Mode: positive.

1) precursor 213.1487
72.0811 <75> 73.0400 <79> 80.0497 <97> 83.0857 <82>[C6H11+] 88.0758 <94> 100.1121 <79> 109.1012 <80>[C8H13+] 121.1011 <100>[C9H13+ (C3H8O3 lost)] 137.0962 <90>[C9H13O+ (C3H8O2 lost)] 195.1378 <96>[C12H19O2+ (H2O lost)]
-> The ion is C12H21O3+. Elutes at 3.4 min.

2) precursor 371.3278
74.0968 <6>[C4H12N+] 90.9768 <24> 98.9844 <4> 123.1164 <5>[C9H15+] 158.9641 <6> 161.1367 <5> 268.2636 <100>[C17H34NO+] 269.2672 <23> 325.2570 <4> 362.9762 <5>
-> The ion is C21H43N2O3+. Elutes at 4.5 min.

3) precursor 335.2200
57.0704 <13>[C4H9+] 80.9480 <13> 81.0701 <13>[C6H9+] 83.0857 <17>[C6H11+] 95.0856 <15>[C7H11+] 97.1013 <11>[C7H13+] 109.1013 <11>[C8H13+] 117.0547 <13>[C5H9O3+] 299.2580 <12> 335.2195 <100>[precursor]
-> The ion is C18H32NaO4+. This ion alone may not settle the call. Elutes at 4.9 min.

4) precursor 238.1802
57.0704 <100>[C4H9+] 89.0598 <17> 91.8920 <9> 100.1120 <21> 119.0854 <11>[C9H11+] 151.0756 <9>[C9H11O2+ (C5H13N lost)] 165.0913 <46>[C10H13O2+ (C4H11N lost)] 167.1543 <14> 220.0960 <12> 221.1537 <20>[C14H21O2+ (NH3 lost)]
-> The ion is C14H24NO2+. Elutes at 5.1 min.

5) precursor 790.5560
60.0812 <3> 67.0546 <3> 69.0702 <3> 81.0700 <3> 86.0965 <15>[C5H12N+] 95.0856 <4>[C7H11+] 124.9998 <6>[C2H6O4P+] 184.0734 <100>[C5H15NO4P+] 185.0768 <15> 186.0777 <4>
-> C42H81NO10P+; most likely C42H80NO10P as [M+H]+. No structure assigned. Likely class: Glycerophospholipids. Elutes at 6.1 min.

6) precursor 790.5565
57.0704 <3> 60.0813 <3> 67.0546 <3> 81.0701 <4> 86.0966 <13>[C5H12N+] 95.0856 <4> 124.9999 <5>[C2H6O4P+] 184.0734 <100>[C5H15NO4P+] 185.0768 <15> 186.0777 <4>
-> C42H81NO10P+; most likely C42H80NO10P as [M+H]+. No structure assigned. Likely class: Glycerophospholipids. Elutes at 6.5 min.

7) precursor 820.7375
57.0704 <62>[C4H9+] 67.0546 <57>[C5H7+] 69.0703 <49>[C5H9+] 71.0859 <40>[C5H11+] 81.0701 <86>[C6H9+] 83.0857 <65>[C6H11+] 95.0856 <100>[C7H11+] 109.1013 <65>[C8H13+] 184.0734 <48>[C9H12O4+•] 521.4567 <83>[C33H61O4+]
-> The ion is best explained as C51H98NO6+. Elutes at 6.7 min.

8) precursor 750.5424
67.0546 <36>[C5H7+] 81.0700 <34>[C6H9+] 91.0542 <21>[C7H7+] 93.0699 <31>[C7H9+] 95.0855 <39>[C7H11+] 120.9661 <21> 121.1012 <21>[C9H13+] 184.0734 <100>[C5H15NO4P+] 361.2736 <23>[C23H37O3+] 387.2891 <21>[C25H39O3+]
-> The ion is C43H77NO7P+. Likely class: Glycerophospholipids. Elutes at 6.9 min.

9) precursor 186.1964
70.0655 <33>[C4H8N+] 72.0811 <88>[C4H10N+] 98.0964 <71>[C6H12N+ (C4H12N2 lost)] 100.1121 <48>[C6H14N+ (C4H10N2 lost)] 115.1230 <100>[C6H15N2+ (C4H9N lost)] 116.9517 <23> 119.9752 <30> 141.1386 <32>[C8H17N2+ (C2H7N lost)] 169.1698 <26>[C10H21N2+ (NH3 lost)] 186.1966 <52>[precursor]
-> C10H24N3+; most likely C10H23N3 as [M+H]+. No structure assigned. Elutes at 8.2 min.

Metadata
Organism: Homo sapiens
MS platform: Q Exactive
Material: human milk
Keywords: Human milk, Breastmilk
